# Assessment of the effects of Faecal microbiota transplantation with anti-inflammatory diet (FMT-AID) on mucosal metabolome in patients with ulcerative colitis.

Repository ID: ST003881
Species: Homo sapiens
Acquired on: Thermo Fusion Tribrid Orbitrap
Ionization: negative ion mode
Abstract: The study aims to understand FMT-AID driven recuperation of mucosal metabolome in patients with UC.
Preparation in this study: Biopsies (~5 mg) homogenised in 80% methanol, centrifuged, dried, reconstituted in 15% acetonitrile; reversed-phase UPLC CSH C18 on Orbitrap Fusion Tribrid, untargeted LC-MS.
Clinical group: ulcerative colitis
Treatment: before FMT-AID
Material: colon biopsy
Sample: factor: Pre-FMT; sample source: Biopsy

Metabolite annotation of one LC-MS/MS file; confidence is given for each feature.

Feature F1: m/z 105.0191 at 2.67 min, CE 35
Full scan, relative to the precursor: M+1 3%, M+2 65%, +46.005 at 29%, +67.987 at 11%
54.9590	15
59.0135	34	C2H3O2- (CH2O2 lost)
66.0206	15
69.9896	14
75.0085	77	C2H3O3- (CH2O lost)
105.0190	100	C3H5O4- precursor
-> Composition C3H5O4-; not identified further. Estimated probability 0.92.

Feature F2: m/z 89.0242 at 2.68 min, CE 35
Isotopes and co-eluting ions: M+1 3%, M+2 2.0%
60.9928	2	CHO3- (C2H4 lost)
70.0431	1
71.0135	4	C3H3O2- (H2O lost)
82.9982	1
87.0085	2
89.0241	100	C3H5O3- precursor
-> Composition C3H5O3-; not identified further. Estimated probability 0.96.

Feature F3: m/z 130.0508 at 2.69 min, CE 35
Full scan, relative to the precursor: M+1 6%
60.9095	4
61.9880	93
68.1005	4
88.0401	100	C3H6NO2- (C2H2O lost)
100.8980	4
107.1030	4
112.9514	5
117.0569	4
-> Composition C5H8NO3-; not identified further. Estimated probability 0.97.

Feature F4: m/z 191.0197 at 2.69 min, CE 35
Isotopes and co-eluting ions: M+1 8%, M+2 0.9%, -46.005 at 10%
56.9430	4
57.0343	9	C3H5O-
57.9755	3
58.9586	14
59.0134	3	C2H3O2- acetate or sugar cross-ring ion
61.9882	4
67.0187	9	C4H3O-
85.0292	37	C4H5O2-
87.0084	54	C3H3O3-
100.9330	4
102.9485	33
111.0084	100	C5H3O3- (CH4O4 lost)
129.0192	6	C5H5O4- (CH2O3 lost)
146.9387	5
191.0191	3	C6H7O7- precursor
-> [M-H]- of Citric acid (C6H8O7); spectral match. O=C(O)CC(O)(CC(=O)O)C(=O)O. Class: Organic acids and derivatives > Carboxylic acids and derivatives.

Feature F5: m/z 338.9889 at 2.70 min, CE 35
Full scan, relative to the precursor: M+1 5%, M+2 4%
56.9423	2
78.9587	51	O3P-
96.9693	100	H2O4P-
118.1063	2
138.9800	4
148.8798	2
158.9250	7
168.9908	2
176.9355	3
226.8988	2
241.0118	7	C6H10O8P- (H3PO4 lost)
338.9880	10	C6H13O12P2- precursor
-> Likely formula C6H14O12P2 ([M-H]-, ion C6H13O12P2-). Likely class: Organooxygen compounds. Estimated probability 0.99.
Ranked candidates for C6H14O12P2 [M-H]-: 0.30 Fosfructose, O=P(O)(O)OCC1OC(O)(COP(=O)(O)O)C(O)C1O | 0.14 1,6-di-O-phosphono-fructose, O=C(COP(=O)(O)O)C(O)C(O)C(O)COP(=O)(O)O | 0.13 Fructose 2,6-bisphosphate, O=P(O)(O)OCC1OC(CO)(OP(=O)(O)O)C(O)C1O | 0.43 something else

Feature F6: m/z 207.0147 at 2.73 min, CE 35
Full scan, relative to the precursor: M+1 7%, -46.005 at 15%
59.0136	17	C2H3O2-
71.0135	9	C3H3O2-
73.0292	14	C3H5O2-
73.9458	6
75.0085	88	C2H3O3-
78.9589	4
85.0291	4	C4H5O2-
88.9876	4	C2HO4-
89.0241	9	C3H5O3-
101.9407	13
117.9357	6
118.9929	4
135.0296	100	C4H7O5- (C2O3 lost)
145.9305	5
156.9351	4
161.0457	8
161.0624	5
162.9828	8
-> Composition C6H7O8-; not identified further. Estimated probability 1.00.

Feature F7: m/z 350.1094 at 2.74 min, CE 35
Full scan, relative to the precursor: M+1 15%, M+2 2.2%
59.0135	1
71.0499	1
73.0293	1
87.0085	100	C3H3O3-
98.0608	14	C5H8NO-
100.0401	3
126.0558	1
170.0455	10	C7H8NO4-
-> Likely formula C13H21NO10 ([M-H]-, ion C13H20NO10-). Estimated probability 0.96.
Ranked candidates for C13H21NO10 [M-H]-: 0.47 N-Acetyl-9-O-acetylneuraminic acid, CC(=O)NC1C(O)CC(O)(C(=O)O)OC1C(O)C(O)COC(C)=O | 0.10 7-O-Acetyl-N-acetylneuraminic acid, CC(=O)NC1C(O)CC(O)(C(=O)O)OC1C(OC(C)=O)C(O)CO | 0.05 CC(=O)NC(C(O)CC(=O)C(=O)O)C(O)C(O)C(O)COC(C)=O | 0.04 CC(=O)NC1C(O)CC(O)(C(=O)O)OC1C(O)C(CO)OC(C)=O | 0.03 CC(=O)NC1C(OC(C)=O)CC(O)(C(=O)O)OC1C(O)C(O)CO | 0.31 something else

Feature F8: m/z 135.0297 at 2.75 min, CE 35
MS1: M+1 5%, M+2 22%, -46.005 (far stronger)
59.0135	3
70.9262	2
71.0135	2
75.0085	15	C2H3O3- (C2H4O2 lost)
87.0086	2
89.0241	100	C3H5O3- (CH2O2 lost)
92.0252	6
135.0301	6	C4H7O5- precursor
-> Composition C4H7O5-; not identified further. Estimated probability 1.00.

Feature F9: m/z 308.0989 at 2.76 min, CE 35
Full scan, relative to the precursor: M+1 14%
58.0232	4
61.9880	10
70.0696	4
73.0291	7	C3H5O2-
87.0084	100	C3H3O3-
98.0609	13	C5H8NO-
100.0401	6	C4H6NO2-
108.0539	4
149.9700	7
149.9777	7
149.9853	10
149.9945	9
150.0019	8
150.0096	6
170.0457	6	C7H8NO4-
294.0655	5
-> Composition C11H18NO9-; not identified further. Likely class: Organooxygen compounds. Estimated probability 1.00.

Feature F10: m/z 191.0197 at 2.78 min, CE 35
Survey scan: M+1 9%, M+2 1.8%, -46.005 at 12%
56.9430	10
57.0343	10	C3H5O-
58.9586	26
59.0132	4	C2H3O2- acetate or sugar cross-ring ion
67.0186	8	C4H3O-
85.0292	36	C4H5O2-
87.0084	65	C3H3O3-
100.9328	4
102.9485	54
111.0084	100	C5H3O3- (CH4O4 lost)
129.0873	4
146.8985	4
146.9380	5
161.9645	3
191.0191	7	C6H7O7- precursor
-> Level 2: Citric acid | C6H8O7 | [M-H]- | O=C(O)CC(O)(CC(=O)O)C(=O)O A positional isomer or stereoisomer could give the same spectrum.

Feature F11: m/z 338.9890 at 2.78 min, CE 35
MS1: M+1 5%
51.9509	3
52.9087	3
75.9215	2
78.9587	53	O3P-
96.9693	100	H2O4P-
102.0239	2
150.9796	3
158.9251	5
176.9357	4
188.8618	2
241.0116	8	C6H10O8P- (H3PO4 lost)
338.9881	4	C6H13O12P2- precursor
-> Likely formula C6H14O12P2 ([M-H]-, ion C6H13O12P2-). Likely class: Organooxygen compounds. Estimated probability 0.99.
Ranked candidates for C6H14O12P2 [M-H]-: 0.30 Fosfructose, O=P(O)(O)OCC1OC(O)(COP(=O)(O)O)C(O)C1O | 0.14 1,6-di-O-phosphono-fructose, O=C(COP(=O)(O)O)C(O)C(O)C(O)COP(=O)(O)O | 0.13 Fructose 2,6-bisphosphate, O=P(O)(O)OCC1OC(CO)(OP(=O)(O)O)C(O)C1O | 0.43 something else

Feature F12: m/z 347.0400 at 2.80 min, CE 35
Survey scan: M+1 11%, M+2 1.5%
78.9587	100	O3P- metaphosphate
92.0251	3	C4H2N3-
96.9693	37	H2O4P- dihydrogen phosphate
135.0308	19	C5H3N4O- from *n1cnc2c(=O)[nH]cnc21
138.9800	1
150.9798	3	C3H4O5P-
211.0009	4	C5H8O7P- from *C1OC(COP(=O)(O)O)C(O)C1O
347.0396	18	C10H12N4O8P- precursor
-> [M-H]- of Inosine-5'-monophosphate (C10H13N4O8P); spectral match. c12ncn(C3OC(COP(=O)(O)O)C(O)C3O)c1nc[nH]c2=O. Class: Nucleosides, nucleotides, and analogues / Purine nucleotides.

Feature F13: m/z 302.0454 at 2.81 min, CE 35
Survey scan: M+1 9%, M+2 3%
57.9754	100	CNS-
101.9404	2
110.0243	5	C5H4NO2-
145.9301	1
189.8176	1
236.1834	1
-> Best ion formula, uncertain: C10H12N3O6S-. Estimated probability 0.67.

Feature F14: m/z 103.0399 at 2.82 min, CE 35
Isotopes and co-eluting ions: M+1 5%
57.0343	100	C3H5O- (CH2O2 lost)
59.0136	95	C2H3O2- (C2H4O lost)
62.9566	21
65.0397	20
69.8997	28
73.0292	39	C3H5O2- (CH2O lost)
77.1112	22
103.0397	63	C4H7O3- precursor
-> Composition C4H7O3-; not identified further. Estimated probability 1.00.

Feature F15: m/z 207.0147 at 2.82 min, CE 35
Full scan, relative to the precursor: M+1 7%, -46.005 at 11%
52.0332	3
57.9000	3
59.0135	16	C2H3O2-
71.0136	8	C3H3O2-
73.0291	19	C3H5O2-
73.9458	7
75.0084	97	C2H3O3-
78.9587	7
89.0241	7	C3H5O3-
101.0240	3
101.9404	15
117.9356	3
118.9926	4
135.0295	100	C4H7O5- (C2O3 lost)
161.0452	10
161.0626	5
162.9821	5
-> Composition C6H7O8-; not identified further. Estimated probability 1.00.

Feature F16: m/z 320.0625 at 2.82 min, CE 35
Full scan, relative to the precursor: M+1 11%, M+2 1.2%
84.0451	1
85.0293	1
86.0245	8	C3H4NO2-
110.0244	100	C5H4NO2-
111.0084	9	C5H3O3-
128.0350	25	C5H6NO3-
146.0459	2
149.9738	2
149.9821	2
149.9897	2
149.9974	2
150.0056	2
150.0134	1
172.0612	3
196.0614	3
216.0510	2
240.0512	20	C10H10NO6- (CH4O4 lost)
302.0518	2
-> Likely formula C11H15NO10 ([M-H]-, ion C11H14NO10-). Likely class: Carboxylic acids and derivatives. Estimated probability 0.99.
Ranked candidates for C11H15NO10 [M-H]-: 0.47 O=C(O)CCC(NC(=O)CC(O)(CC(=O)O)C(=O)O)C(=O)O | 0.30 O=C(O)CCC(NC(=O)C(O)(CC(=O)O)CC(=O)O)C(=O)O | 0.23 something else

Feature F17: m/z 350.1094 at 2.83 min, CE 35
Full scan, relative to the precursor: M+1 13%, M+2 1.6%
73.0292	1
87.0085	100	C3H3O3-
98.0608	14	C5H8NO-
100.0400	3
170.0456	9	C7H8NO4-
-> Likely formula C13H21NO10 ([M-H]-, ion C13H20NO10-). Estimated probability 0.96.
Ranked candidates for C13H21NO10 [M-H]-: 0.47 N-Acetyl-9-O-acetylneuraminic acid, CC(=O)NC1C(O)CC(O)(C(=O)O)OC1C(O)C(O)COC(C)=O | 0.10 7-O-Acetyl-N-acetylneuraminic acid, CC(=O)NC1C(O)CC(O)(C(=O)O)OC1C(OC(C)=O)C(O)CO | 0.05 CC(=O)NC(C(O)CC(=O)C(=O)O)C(O)C(O)C(O)COC(C)=O | 0.04 CC(=O)NC1C(O)CC(O)(C(=O)O)OC1C(O)C(CO)OC(C)=O | 0.03 CC(=O)NC1C(OC(C)=O)CC(O)(C(=O)O)OC1C(O)C(O)CO | 0.31 something else

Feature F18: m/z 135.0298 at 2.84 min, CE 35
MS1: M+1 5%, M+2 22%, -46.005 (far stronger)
59.0135	2
75.0084	12	C2H3O3- (C2H4O2 lost)
87.0084	3
89.0241	100	C3H5O3- (CH2O2 lost)
92.0252	3
99.9255	3
116.0035	2
135.0300	7	C4H7O5- precursor
-> Composition C4H7O5-; not identified further. Estimated probability 1.00.

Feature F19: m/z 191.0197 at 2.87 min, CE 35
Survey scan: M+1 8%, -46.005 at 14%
57.0343	14	C3H5O-
58.9586	25
59.0152	4
67.0187	11	C4H3O-
79.9943	4
85.0292	37	C4H5O2-
87.0085	57	C3H3O3-
94.0200	4
100.9330	9
102.9485	50
106.0022	4
111.0085	100	C5H3O3- (CH4O4 lost)
139.0797	4
139.8753	5
146.9384	10
162.8930	5
-> Composition C6H7O7-; not identified further. Likely class: Carboxylic acids and derivatives. Estimated probability 1.00.

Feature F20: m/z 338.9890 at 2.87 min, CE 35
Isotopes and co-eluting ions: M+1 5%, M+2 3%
69.8775	2
78.9587	55	O3P-
96.9693	100	H2O4P-
101.9217	2
137.8291	3
138.9800	4	C2H4O5P-
146.8580	3
158.9252	5
176.9357	4
241.0119	8	C6H10O8P- (H3PO4 lost)
338.9879	4	C6H13O12P2- precursor
-> Likely formula C6H14O12P2 ([M-H]-, ion C6H13O12P2-). Likely class: Organooxygen compounds. Estimated probability 0.99.
Ranked candidates for C6H14O12P2 [M-H]-: 0.30 Fosfructose, O=P(O)(O)OCC1OC(O)(COP(=O)(O)O)C(O)C1O | 0.14 1,6-di-O-phosphono-fructose, O=C(COP(=O)(O)O)C(O)C(O)C(O)COP(=O)(O)O | 0.13 Fructose 2,6-bisphosphate, O=P(O)(O)OCC1OC(CO)(OP(=O)(O)O)C(O)C1O | 0.43 something else

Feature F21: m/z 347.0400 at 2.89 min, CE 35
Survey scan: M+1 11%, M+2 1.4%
78.9587	100	O3P- metaphosphate
92.0251	3	C4H2N3-
96.9693	37	H2O4P- dihydrogen phosphate
135.0309	17	C5H3N4O- from *n1cnc2c(=O)[nH]cnc21
138.9799	2
150.9800	3	C3H4O5P-
211.0008	4	C5H8O7P- from *C1OC(COP(=O)(O)O)C(O)C1O
347.0395	18	C10H12N4O8P- precursor
-> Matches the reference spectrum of Inosine-5'-monophosphate. Formula C10H13N4O8P, ion [M-H]-, structure O=c1[nH]cnc2c1ncn2C1OC(COP(=O)(O)O)C(O)C1O.

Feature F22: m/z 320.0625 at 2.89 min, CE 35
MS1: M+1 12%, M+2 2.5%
84.0450	1
85.0292	1
86.0245	6	C3H4NO2-
110.0244	100	C5H4NO2-
111.0084	11	C5H3O3-
128.0350	26	C5H6NO3-
146.0455	2
152.0715	2
172.0613	3
196.0615	3
216.0513	2
240.0511	20	C10H10NO6- (CH4O4 lost)
284.0409	1
302.0507	2
-> Likely formula C11H15NO10 ([M-H]-, ion C11H14NO10-). Estimated probability 1.00.
Ranked candidates for C11H15NO10 [M-H]-: 0.47 O=C(O)CCC(NC(=O)CC(O)(CC(=O)O)C(=O)O)C(=O)O | 0.30 O=C(O)CCC(NC(=O)C(O)(CC(=O)O)CC(=O)O)C(=O)O | 0.23 something else

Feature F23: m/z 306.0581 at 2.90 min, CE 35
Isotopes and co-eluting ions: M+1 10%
61.9880	100
77.9801	4
111.0200	6	C4H3N2O2-
131.1363	4
284.7955	4
-> Formula only (level 4): ion C9H12N3O9-; adduct uncertain.

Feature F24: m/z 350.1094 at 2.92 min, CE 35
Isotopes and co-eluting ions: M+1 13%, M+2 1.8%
71.0498	1
73.0291	1
87.0084	100	C3H3O3-
98.0608	14	C5H8NO-
100.0400	2
170.0455	9	C7H8NO4-
-> Likely formula C13H21NO10 ([M-H]-, ion C13H20NO10-). Likely class: Organooxygen compounds. Estimated probability 0.96.
Ranked candidates for C13H21NO10 [M-H]-: 0.47 N-Acetyl-9-O-acetylneuraminic acid, CC(=O)NC1C(O)CC(O)(C(=O)O)OC1C(O)C(O)COC(C)=O | 0.10 7-O-Acetyl-N-acetylneuraminic acid, CC(=O)NC1C(O)CC(O)(C(=O)O)OC1C(OC(C)=O)C(O)CO | 0.05 CC(=O)NC(C(O)CC(=O)C(=O)O)C(O)C(O)C(O)COC(C)=O | 0.04 CC(=O)NC1C(O)CC(O)(C(=O)O)OC1C(O)C(CO)OC(C)=O | 0.03 CC(=O)NC1C(OC(C)=O)CC(O)(C(=O)O)OC1C(O)C(O)CO | 0.31 something else

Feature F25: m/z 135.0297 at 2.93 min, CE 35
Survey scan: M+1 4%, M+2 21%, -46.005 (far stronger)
54.9215	2
75.0085	11	C2H3O3- (C2H4O2 lost)
81.9546	2
87.0084	2
89.0241	100	C3H5O3- (CH2O2 lost)
92.0252	5
135.0299	5	C4H7O5- precursor
-> Composition C4H7O5-; not identified further. May be an in-source fragment. Estimated probability 1.00.

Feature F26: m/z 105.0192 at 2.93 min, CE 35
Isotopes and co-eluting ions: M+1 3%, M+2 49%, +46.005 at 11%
59.0136	30	C2H3O2- (CH2O2 lost)
72.9928	18	C2HO3- (CH4O lost)
75.0085	87	C2H3O3- (CH2O lost)
79.0700	17
103.1083	14
105.0190	100	C3H5O4- precursor
-> Composition C3H5O4-; not identified further. Estimated probability 1.00.

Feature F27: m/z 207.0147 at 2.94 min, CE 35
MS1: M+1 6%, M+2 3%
59.0135	24	C2H3O2-
69.0579	4
71.0136	9	C3H3O2-
72.9928	4	C2HO3-
73.0292	13	C3H5O2-
73.9458	7
75.0084	94	C2H3O3-
89.0242	11	C3H5O3-
101.0242	5	C4H5O3-
101.9408	10
102.9506	4
113.0412	4
117.9355	4
118.9928	6
135.0295	100	C4H7O5- (C2O3 lost)
145.9303	5
161.0455	14
161.0623	5
-> Likely formula C6H8O8 ([M-H]-, ion C6H7O8-). Estimated probability 0.97.
Ranked candidates for C6H8O8 [M-H]-: 0.37 3,4-dihydroxy-2-oxalooxybutanoic acid, O=C(O)C(=O)OC(C(=O)O)C(O)CO | 0.07 2,3-dihydroxy-4-oxalooxybutanoic acid, O=C(O)C(=O)OCC(O)C(O)C(=O)O (in silico) | 0.03 2,4-dihydroxy-3-oxalooxybutanoic acid, O=C(O)C(=O)OC(CO)C(O)C(=O)O (in silico) | 0.53 something else

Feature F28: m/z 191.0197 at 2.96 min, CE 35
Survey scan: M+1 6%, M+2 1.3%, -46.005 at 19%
56.9431	12
57.0343	13	C3H5O-
58.9586	40
67.0188	7	C4H3O-
81.9784	5
85.0291	32	C4H5O2-
87.0084	67	C3H3O3-
99.0084	6	C4H3O3- (C2H4O4 lost)
102.9485	78
111.0085	100	C5H3O3- (CH4O4 lost)
146.8978	9
146.9385	10
169.2081	6
191.0193	9	C6H7O7- precursor
-> Composition C6H7O7-; not identified further. Estimated probability 1.00.

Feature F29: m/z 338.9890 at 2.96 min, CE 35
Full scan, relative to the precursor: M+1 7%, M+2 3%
56.9768	2
61.9567	3
77.0454	3
78.9587	57	O3P-
86.0157	3
95.9011	2
96.9693	100	H2O4P-
138.9795	3
162.1825	2
176.9355	5
241.0115	10	C6H10O8P- (H3PO4 lost)
338.9884	8	C6H13O12P2- precursor
-> Likely formula C6H14O12P2 ([M-H]-, ion C6H13O12P2-). Likely class: Organooxygen compounds. Estimated probability 0.99.
Ranked candidates for C6H14O12P2 [M-H]-: 0.30 Fosfructose, O=P(O)(O)OCC1OC(O)(COP(=O)(O)O)C(O)C1O | 0.14 1,6-di-O-phosphono-fructose, O=C(COP(=O)(O)O)C(O)C(O)C(O)COP(=O)(O)O | 0.13 Fructose 2,6-bisphosphate, O=P(O)(O)OCC1OC(CO)(OP(=O)(O)O)C(O)C1O | 0.43 something else
